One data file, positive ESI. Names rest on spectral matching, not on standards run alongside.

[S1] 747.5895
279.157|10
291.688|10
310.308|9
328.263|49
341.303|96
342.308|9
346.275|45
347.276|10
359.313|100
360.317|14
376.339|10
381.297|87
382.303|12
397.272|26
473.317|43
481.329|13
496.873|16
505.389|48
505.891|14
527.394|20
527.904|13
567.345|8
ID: No confident match or formula. Eluted at 12.5 min.

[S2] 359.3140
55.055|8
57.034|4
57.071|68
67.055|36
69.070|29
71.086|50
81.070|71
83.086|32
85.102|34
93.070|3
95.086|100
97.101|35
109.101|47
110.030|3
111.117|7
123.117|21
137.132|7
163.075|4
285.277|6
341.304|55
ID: MG 18:0, C21H42O4, [M+H]+ (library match). Belongs to monoacylglycerol. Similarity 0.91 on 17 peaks. May be an in-source fragment of S1. Eluted at 12.6 min.
Peak assignments: 55.055 C4H7+; 57.034 C3H5O+; 57.071 C4H9+; 67.055 C5H7+; 69.070 C5H9+; 71.086 C5H11+; 81.070 C6H9+; 83.086 C6H11+; 85.102 C6H13+; 93.070 C7H9+; 95.086 C7H11+; 97.101 C7H13+; 109.101 C8H13+; 111.117 C8H15+; 123.117 C9H15+; 137.132 C10H17+; 341.304 C21H41O3+

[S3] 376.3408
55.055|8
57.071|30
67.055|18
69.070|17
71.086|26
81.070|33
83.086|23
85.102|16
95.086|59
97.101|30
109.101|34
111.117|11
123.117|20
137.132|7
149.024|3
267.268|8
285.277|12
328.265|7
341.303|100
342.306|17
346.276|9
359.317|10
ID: C21H42O4, [M+NH4]+: MG 18:0 or an isomer (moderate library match). Class: monoacylglycerol. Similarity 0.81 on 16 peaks. Eluted at 12.6 min.
Peak assignments: 71.086 C5H11+; 81.070 C6H9+; 83.086 C6H11+; 85.102 C6H13+; 95.086 C7H11+; 97.101 C7H13+; 109.101 C8H13+; 111.117 C8H15+; 123.117 C9H15+; 137.132 C10H17+; 267.268 C18H35O+; 341.303 C21H41O3+

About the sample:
Listed for the study as a whole: Bacteria, Fungi
Acquired on: Q Exactive Plus
Preparation in this study: Swabs preserved in 50% ethanol; HPLC-MS/MS on Q Exactive, XBridge BEH Shield RP18 column, water/acetonitrile with 0.1% formic acid, positive mode, HCD MS2; Compound Discoverer processing.
Setting: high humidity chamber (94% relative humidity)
Material: building material coupon swab
Dataset: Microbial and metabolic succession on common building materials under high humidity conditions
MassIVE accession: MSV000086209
